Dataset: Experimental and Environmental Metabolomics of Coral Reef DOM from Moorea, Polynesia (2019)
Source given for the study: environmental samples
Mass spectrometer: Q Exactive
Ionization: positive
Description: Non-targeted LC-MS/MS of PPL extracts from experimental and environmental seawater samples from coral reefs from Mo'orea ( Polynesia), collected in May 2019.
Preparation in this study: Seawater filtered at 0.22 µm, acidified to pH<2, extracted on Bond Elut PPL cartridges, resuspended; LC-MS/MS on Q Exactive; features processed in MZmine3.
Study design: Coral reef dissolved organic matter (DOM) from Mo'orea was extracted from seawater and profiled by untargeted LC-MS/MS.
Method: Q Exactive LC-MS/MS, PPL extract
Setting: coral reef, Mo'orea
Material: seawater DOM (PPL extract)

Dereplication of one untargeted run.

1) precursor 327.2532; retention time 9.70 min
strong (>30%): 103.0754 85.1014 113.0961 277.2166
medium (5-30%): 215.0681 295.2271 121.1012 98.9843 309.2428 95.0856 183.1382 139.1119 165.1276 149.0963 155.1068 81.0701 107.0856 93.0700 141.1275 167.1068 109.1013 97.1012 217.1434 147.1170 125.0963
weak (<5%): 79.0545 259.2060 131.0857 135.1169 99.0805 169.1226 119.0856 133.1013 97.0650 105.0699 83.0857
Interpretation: Ion formula C19H35O4+; adduct and structure open. Class: Fatty Acyls. Confidence 1.00.
Peaks:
- 79.0545 = C6H7+
- 81.0701 = C6H9+
- 85.1014 = C6H13+
- 93.0700 = C7H9+
- 95.0856 = C7H11+
- 97.1012 = C7H13+
- 99.0805 = C6H11O+
- 103.0754 = C5H11O2+
- 107.0856 = C8H11+
- 109.1013 = C8H13+
- 113.0961 = C7H13O+
- 121.1012 = C9H13+
- 125.0963 = C8H13O+
- 131.0857 = C10H11+
- 135.1169 = C10H15+
- 139.1119 = C9H15O+
- 141.1275 = C9H17O+
- 147.1170 = C11H15+
- 149.0963 = C10H13O+
- 155.1068 = C9H15O2+
- 165.1276 = C11H17O+
- 167.1068 = C10H15O2+
- 183.1382 = C11H19O2+
- 217.1434 = C11H21O4+
- 259.2060 = C18H27O+ loss of CH8O3
- 277.2166 = C18H29O2+ loss of CH6O2
- 295.2271 = C18H31O3+ loss of CH4O
- 309.2428 = C19H33O3+ loss of H2O

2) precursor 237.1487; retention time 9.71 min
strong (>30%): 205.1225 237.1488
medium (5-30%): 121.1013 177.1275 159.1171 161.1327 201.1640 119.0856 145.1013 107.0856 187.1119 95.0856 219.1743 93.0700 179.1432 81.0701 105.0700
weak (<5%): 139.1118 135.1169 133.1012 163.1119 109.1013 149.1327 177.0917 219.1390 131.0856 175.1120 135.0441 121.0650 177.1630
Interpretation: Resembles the [M+H]+ spectrum of Methyl jasmonate (CCC=CCC1C(=O)CCC1CC(=O)OC, m/z 225.1485); the precursor differs by +C. Formula C14H20O3, [M+H]+. The link is tentative.
Peaks:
- 81.0701 = C6H9+
- 93.0700 = C7H9+
- 95.0856 = C7H11+
- 105.0700 = C8H9+
- 107.0856 = C8H11+
- 109.1013 = C8H13+
- 119.0856 = C9H11+
- 121.0650 = C8H9O+
- 121.1013 = C9H13+
- 131.0856 = C10H11+
- 133.1012 = C10H13+
- 135.1169 = C10H15+
- 145.1013 = C11H13+ loss of C3H8O3
- 149.1327 = C11H17+ loss of C3H4O3
- 159.1171 = C12H15+ loss of C2H6O3
- 161.1327 = C12H17+ loss of C2H4O3
- 163.1119 = C11H15O+ loss of C3H6O2
- 175.1120 = C12H15O+ loss of C2H6O2
- 177.0917 = C11H13O2+ loss of C3H8O
- 177.1275 = C12H17O+ loss of C2H4O2
- 187.1119 = C13H15O+ loss of CH6O2
- 205.1225 = C13H17O2+ loss of CH4O
- 219.1390 = C14H19O2+ loss of H2O
- 237.1488 = C14H21O3+ (precursor)

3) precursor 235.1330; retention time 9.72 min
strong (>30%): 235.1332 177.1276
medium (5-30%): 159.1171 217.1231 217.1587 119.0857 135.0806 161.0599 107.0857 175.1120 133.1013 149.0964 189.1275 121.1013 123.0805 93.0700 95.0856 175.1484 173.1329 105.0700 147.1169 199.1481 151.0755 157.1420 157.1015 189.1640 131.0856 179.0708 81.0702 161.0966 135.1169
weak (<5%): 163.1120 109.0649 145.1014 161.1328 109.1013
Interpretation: Ion formula C14H19O3+; adduct and structure open. Confidence 1.00.
Peaks:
- 81.0702 = C6H9+
- 93.0700 = C7H9+
- 95.0856 = C7H11+
- 105.0700 = C8H9+
- 107.0857 = C8H11+
- 109.0649 = C7H9O+
- 109.1013 = C8H13+
- 119.0857 = C9H11+
- 121.1013 = C9H13+
- 123.0805 = C8H11O+
- 131.0856 = C10H11+
- 133.1013 = C10H13+
- 135.0806 = C9H11O+
- 135.1169 = C10H15+
- 145.1014 = C11H13+ loss of C3H6O3
- 147.1169 = C11H15+ loss of C3H4O3
- 149.0964 = C10H13O+ loss of C4H6O2
- 151.0755 = C9H11O2+ loss of C5H8O
- 157.1015 = C12H13+ loss of C2H6O3
- 159.1171 = C12H15+ loss of C2H4O3
- 161.0599 = C10H9O2+ loss of C4H10O
- 161.0966 = C11H13O+ loss of C3H6O2
- 161.1328 = C12H17+ loss of C2H2O3
- 163.1120 = C11H15O+ loss of C3H4O2
- 173.1329 = C13H17+ loss of CH2O3
- 175.1120 = C12H15O+ loss of C2H4O2
- 177.1276 = C12H17O+ loss of C2H2O2
- 179.0708 = C10H11O3+ loss of C4H8
- 189.1275 = C13H17O+ loss of CH2O2
- 217.1231 = C14H17O2+ loss of H2O
- 235.1332 = C14H19O3+ (precursor)

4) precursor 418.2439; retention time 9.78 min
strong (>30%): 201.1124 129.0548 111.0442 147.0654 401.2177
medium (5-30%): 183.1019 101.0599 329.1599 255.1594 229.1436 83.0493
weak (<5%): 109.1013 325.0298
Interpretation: Ion formula C20H36NO8+; adduct and structure open. Confidence 1.00.
Peaks:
- 83.0493 = C5H7O+
- 101.0599 = C5H9O2+
- 109.1013 = C8H13+
- 111.0442 = C6H7O2+
- 129.0548 = C6H9O3+
- 147.0654 = C6H11O4+
- 183.1019 = C10H15O3+
- 201.1124 = C10H17O4+
- 229.1436 = C12H21O4+
- 255.1594 = C14H23O4+
- 329.1599 = C16H25O7+ loss of C4H11NO
- 401.2177 = C20H33O8+ loss of NH3

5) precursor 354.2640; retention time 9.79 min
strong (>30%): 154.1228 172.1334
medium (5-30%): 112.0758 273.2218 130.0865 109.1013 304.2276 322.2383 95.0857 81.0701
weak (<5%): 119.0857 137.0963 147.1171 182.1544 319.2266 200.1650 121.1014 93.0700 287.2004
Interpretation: Ion formula C20H36NO4+; adduct and structure open. Confidence 0.99.
Peaks:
- 81.0701 = C6H9+
- 95.0857 = C7H11+
- 109.1013 = C8H13+
- 112.0758 = C6H10NO+
- 119.0857 = C9H11+
- 130.0865 = C6H12NO2+
- 154.1228 = C9H16NO+
- 172.1334 = C9H18NO2+
- 273.2218 = C19H29O+ loss of CH7NO3
- 304.2276 = C19H30NO2+ loss of CH6O2
- 322.2383 = C19H32NO3+ loss of CH4O

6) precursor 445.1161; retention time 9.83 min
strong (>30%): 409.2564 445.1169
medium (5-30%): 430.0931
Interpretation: Unknown.

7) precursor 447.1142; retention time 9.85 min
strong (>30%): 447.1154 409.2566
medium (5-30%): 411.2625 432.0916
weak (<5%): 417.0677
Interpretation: Not annotated.

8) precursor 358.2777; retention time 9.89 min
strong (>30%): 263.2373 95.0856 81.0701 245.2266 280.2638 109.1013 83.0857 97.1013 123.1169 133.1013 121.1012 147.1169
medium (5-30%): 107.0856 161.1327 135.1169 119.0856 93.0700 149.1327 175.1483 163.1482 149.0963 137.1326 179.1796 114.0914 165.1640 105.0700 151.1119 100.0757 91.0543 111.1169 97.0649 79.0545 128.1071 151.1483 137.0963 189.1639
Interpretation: Best formula C20H39NO2S as [M+H]+; not identified further.
Peaks:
- 79.0545 = C6H7+
- 81.0701 = C6H9+
- 83.0857 = C6H11+
- 91.0543 = C7H7+
- 93.0700 = C7H9+
- 95.0856 = C7H11+
- 97.0649 = C6H9O+
- 97.1013 = C7H13+
- 100.0757 = C5H10NO+
- 105.0700 = C8H9+
- 107.0856 = C8H11+
- 109.1013 = C8H13+
- 111.1169 = C8H15+
- 114.0914 = C6H12NO+
- 119.0856 = C9H11+
- 121.1012 = C9H13+
- 123.1169 = C9H15+
- 128.1071 = C7H14NO+
- 133.1013 = C10H13+
- 135.1169 = C10H15+
- 137.0963 = C9H13O+
- 137.1326 = C10H17+
- 147.1169 = C11H15+
- 149.0963 = C10H13O+
- 149.1327 = C11H17+
- 151.1119 = C10H15O+
- 151.1483 = C11H19+
- 161.1327 = C12H17+
- 163.1482 = C12H19+
- 165.1640 = C12H21+
- 175.1483 = C13H19+
- 179.1796 = C13H23+
- 189.1639 = C14H21+
- 245.2266 = C18H29+
- 263.2373 = C18H31O+ loss of C2H9NOS
- 280.2638 = C18H34NO+ loss of C2H6OS

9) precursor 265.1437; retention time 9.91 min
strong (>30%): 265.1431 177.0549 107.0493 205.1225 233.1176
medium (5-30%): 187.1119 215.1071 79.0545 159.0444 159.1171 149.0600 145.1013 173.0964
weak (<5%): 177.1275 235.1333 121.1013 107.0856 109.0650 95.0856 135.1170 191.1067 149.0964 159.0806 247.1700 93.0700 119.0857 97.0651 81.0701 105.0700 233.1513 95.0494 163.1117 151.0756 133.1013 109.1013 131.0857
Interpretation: Ion formula C15H21O4+; adduct and structure open. Confidence 1.00.
Peaks:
- 79.0545 = C6H7+
- 93.0700 = C7H9+
- 95.0856 = C7H11+
- 97.0651 = C6H9O+
- 107.0493 = C7H7O+
- 107.0856 = C8H11+
- 109.0650 = C7H9O+
- 119.0857 = C9H11+
- 121.1013 = C9H13+
- 135.1170 = C10H15+
- 145.1013 = C11H13+
- 149.0600 = C9H9O2+
- 149.0964 = C10H13O+
- 159.0806 = C11H11O+
- 159.1171 = C12H15+
- 173.0964 = C12H13O+ loss of C3H8O3
- 177.0549 = C10H9O3+ loss of C5H12O
- 177.1275 = C12H17O+ loss of C3H4O3
- 187.1119 = C13H15O+ loss of C2H6O3
- 191.1067 = C12H15O2+ loss of C3H6O2
- 205.1225 = C13H17O2+ loss of C2H4O2
- 215.1071 = C14H15O2+ loss of CH6O2
- 233.1176 = C14H17O3+ loss of CH4O
- 235.1333 = C14H19O3+ loss of CH2O
- 265.1431 = C15H21O4+ (precursor)

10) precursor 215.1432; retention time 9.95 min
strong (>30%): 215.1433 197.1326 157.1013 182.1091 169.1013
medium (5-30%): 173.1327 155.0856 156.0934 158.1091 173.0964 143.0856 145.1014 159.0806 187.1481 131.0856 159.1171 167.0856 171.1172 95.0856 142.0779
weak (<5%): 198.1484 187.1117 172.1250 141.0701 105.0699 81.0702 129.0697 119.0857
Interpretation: Ion formula C15H19O+; adduct and structure open. Confidence 1.00.
Peaks:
- 81.0702 = C6H9+
- 95.0856 = C7H11+
- 105.0699 = C8H9+
- 131.0856 = C10H11+ loss of C5H8O
- 141.0701 = C11H9+ loss of C4H10O
- 143.0856 = C11H11+ loss of C4H8O
- 145.1014 = C11H13+ loss of C4H6O
- 155.0856 = C12H11+ loss of C3H8O
- 156.0934 = C12H12+•
- 157.1013 = C12H13+ loss of C3H6O
- 158.1091 = C12H14+•
- 159.0806 = C11H11O+ loss of C4H8
- 159.1171 = C12H15+ loss of C3H4O
- 167.0856 = C13H11+ loss of C2H8O
- 169.1013 = C13H13+ loss of C2H6O
- 171.1172 = C13H15+ loss of C2H4O
- 173.0964 = C12H13O+ loss of C3H6
- 173.1327 = C13H17+ loss of C2H2O
- 182.1091 = C14H14+•
- 187.1117 = C13H15O+ loss of C2H4
- 187.1481 = C14H19+ loss of CO
- 197.1326 = C15H17+ loss of H2O
- 215.1433 = C15H19O+ (precursor)

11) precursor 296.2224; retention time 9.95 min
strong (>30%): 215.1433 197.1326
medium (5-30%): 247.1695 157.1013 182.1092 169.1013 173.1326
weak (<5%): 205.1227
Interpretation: C17H30NO3+; most likely C17H26O3 as [M+NH4]+. No structure assigned. Confidence 0.94.
Peaks:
- 157.1013 = C12H13+
- 197.1326 = C15H17+ loss of C2H13NO3
- 215.1433 = C15H19O+ loss of C2H11NO2
- 247.1695 = C16H23O2+ loss of CH7NO

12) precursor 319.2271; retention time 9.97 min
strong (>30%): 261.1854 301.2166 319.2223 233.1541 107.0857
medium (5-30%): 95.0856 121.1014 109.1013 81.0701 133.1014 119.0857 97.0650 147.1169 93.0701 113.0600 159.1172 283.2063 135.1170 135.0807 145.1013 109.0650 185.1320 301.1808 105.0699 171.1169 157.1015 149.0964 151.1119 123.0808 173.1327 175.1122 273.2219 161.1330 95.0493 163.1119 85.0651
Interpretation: Unknown.

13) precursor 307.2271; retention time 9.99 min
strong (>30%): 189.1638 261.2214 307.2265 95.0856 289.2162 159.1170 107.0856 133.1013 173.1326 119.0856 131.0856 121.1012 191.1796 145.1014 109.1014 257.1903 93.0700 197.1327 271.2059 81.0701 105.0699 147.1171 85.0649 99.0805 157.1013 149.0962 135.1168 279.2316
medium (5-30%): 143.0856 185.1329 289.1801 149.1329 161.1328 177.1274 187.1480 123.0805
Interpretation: Ion formula C19H31O3+; adduct and structure open. Confidence 1.00.
Peaks:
- 81.0701 = C6H9+
- 85.0649 = C5H9O+
- 93.0700 = C7H9+
- 95.0856 = C7H11+
- 99.0805 = C6H11O+
- 105.0699 = C8H9+
- 107.0856 = C8H11+
- 109.1014 = C8H13+
- 119.0856 = C9H11+
- 121.1012 = C9H13+
- 123.0805 = C8H11O+
- 131.0856 = C10H11+
- 133.1013 = C10H13+
- 135.1168 = C10H15+
- 143.0856 = C11H11+
- 145.1014 = C11H13+
- 147.1171 = C11H15+
- 149.0962 = C10H13O+
- 149.1329 = C11H17+
- 157.1013 = C12H13+
- 159.1170 = C12H15+
- 161.1328 = C12H17+
- 173.1326 = C13H17+
- 177.1274 = C12H17O+
- 187.1480 = C14H19+
- 189.1638 = C14H21+
- 191.1796 = C14H23+
- 257.1903 = C18H25O+ loss of CH6O2
- 261.2214 = C18H29O+ loss of CH2O2
- 271.2059 = C19H27O+ loss of 2 H2O
- 279.2316 = C18H31O2+ loss of CO
- 289.2162 = C19H29O2+ loss of H2O
- 307.2265 = C19H31O3+ (precursor)

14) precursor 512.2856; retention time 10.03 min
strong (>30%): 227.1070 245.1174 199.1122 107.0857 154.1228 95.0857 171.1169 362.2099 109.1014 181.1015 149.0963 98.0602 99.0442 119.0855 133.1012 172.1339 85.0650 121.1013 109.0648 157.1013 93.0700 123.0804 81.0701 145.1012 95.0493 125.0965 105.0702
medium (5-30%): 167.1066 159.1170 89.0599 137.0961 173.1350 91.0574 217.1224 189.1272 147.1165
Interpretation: Ion formula C26H42NO9+; adduct and structure open. Confidence 0.98.
Peaks:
- 81.0701 = C6H9+
- 85.0650 = C5H9O+
- 89.0599 = C4H9O2+
- 93.0700 = C7H9+
- 95.0493 = C6H7O+
- 95.0857 = C7H11+
- 99.0442 = C5H7O2+
- 105.0702 = C8H9+
- 107.0857 = C8H11+
- 109.0648 = C7H9O+
- 109.1014 = C8H13+
- 119.0855 = C9H11+
- 121.1013 = C9H13+
- 123.0804 = C8H11O+
- 125.0965 = C8H13O+
- 133.1012 = C10H13+
- 137.0961 = C9H13O+
- 145.1012 = C11H13+
- 147.1165 = C11H15+
- 149.0963 = C10H13O+
- 154.1228 = C9H16NO+
- 157.1013 = C12H13+
- 159.1170 = C12H15+
- 167.1066 = C10H15O2+
- 171.1169 = C13H15+
- 172.1339 = C9H18NO2+
- 181.1015 = C14H13+
- 189.1272 = C13H17O+
- 199.1122 = C14H15O+
- 217.1224 = C14H17O2+
- 227.1070 = C15H15O2+
- 245.1174 = C15H17O3+
- 362.2099 = C21H30O5+•

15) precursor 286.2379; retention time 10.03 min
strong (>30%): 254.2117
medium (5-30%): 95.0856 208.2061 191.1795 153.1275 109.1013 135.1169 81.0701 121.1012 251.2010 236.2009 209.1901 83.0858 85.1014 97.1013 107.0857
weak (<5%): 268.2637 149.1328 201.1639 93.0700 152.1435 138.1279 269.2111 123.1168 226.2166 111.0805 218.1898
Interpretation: Ion formula C16H32NO3+; adduct and structure open. Confidence 1.00.
Peaks:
- 81.0701 = C6H9+
- 83.0858 = C6H11+
- 85.1014 = C6H13+
- 95.0856 = C7H11+
- 97.1013 = C7H13+
- 107.0857 = C8H11+
- 109.1013 = C8H13+
- 121.1012 = C9H13+
- 135.1169 = C10H15+
- 149.1328 = C11H17+
- 153.1275 = C10H17O+
- 191.1795 = C14H23+ loss of C2H9NO3
- 201.1639 = C15H21+ loss of CH11NO3
- 208.2061 = C14H26N+ loss of C2H6O3
- 209.1901 = C14H25O+ loss of C2H7NO2
- 236.2009 = C15H26NO+ loss of CH6O2
- 251.2010 = C16H27O2+ loss of H2O + NH3
- 254.2117 = C15H28NO2+ loss of CH4O

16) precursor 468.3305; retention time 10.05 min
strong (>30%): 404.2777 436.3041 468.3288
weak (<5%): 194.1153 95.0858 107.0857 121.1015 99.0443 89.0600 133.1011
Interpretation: Unknown.

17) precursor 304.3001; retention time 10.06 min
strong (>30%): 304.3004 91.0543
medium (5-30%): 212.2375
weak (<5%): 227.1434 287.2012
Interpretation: Benzododecinium, CCCCCCCCCCCC[N+](C)(C)Cc1ccccc1 or a close isomer (C21H38N, [M]+). Confidence 0.96.
Candidates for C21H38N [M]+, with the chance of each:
- 0.96 Benzododecinium, CCCCCCCCCCCC[N+](C)(C)Cc1ccccc1
- 0.04 none of these
Peaks:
- 91.0543 = C7H7+
- 212.2375 = C14H30N+ loss of C7H8
- 304.3004 = C21H38N+ (precursor)

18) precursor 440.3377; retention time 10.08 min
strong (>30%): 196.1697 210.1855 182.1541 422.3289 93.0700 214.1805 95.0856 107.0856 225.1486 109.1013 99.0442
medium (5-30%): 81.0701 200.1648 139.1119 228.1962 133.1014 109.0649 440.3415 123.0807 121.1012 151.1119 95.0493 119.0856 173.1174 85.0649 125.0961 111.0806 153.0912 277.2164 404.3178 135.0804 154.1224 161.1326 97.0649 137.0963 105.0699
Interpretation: Best ion formula, uncertain: C25H46NO5+. Confidence 0.89.
Peaks:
- 81.0701 = C6H9+
- 85.0649 = C5H9O+
- 93.0700 = C7H9+
- 95.0493 = C6H7O+
- 95.0856 = C7H11+
- 97.0649 = C6H9O+
- 99.0442 = C5H7O2+
- 105.0699 = C8H9+
- 107.0856 = C8H11+
- 109.0649 = C7H9O+
- 109.1013 = C8H13+
- 111.0806 = C7H11O+
- 119.0856 = C9H11+
- 121.1012 = C9H13+
- 123.0807 = C8H11O+
- 125.0961 = C8H13O+
- 133.1014 = C10H13+
- 135.0804 = C9H11O+
- 137.0963 = C9H13O+
- 139.1119 = C9H15O+
- 151.1119 = C10H15O+
- 153.0912 = C9H13O2+
- 154.1224 = C9H16NO+
- 161.1326 = C12H17+
- 173.1174 = C9H17O3+
- 182.1541 = C11H20NO+
- 196.1697 = C12H22NO+
- 200.1648 = C11H22NO2+
- 210.1855 = C13H24NO+
- 214.1805 = C12H24NO2+
- 225.1486 = C13H21O3+
- 228.1962 = C13H26NO2+
- 277.2164 = C18H29O2+
- 440.3415 = C25H46NO5+ (precursor)
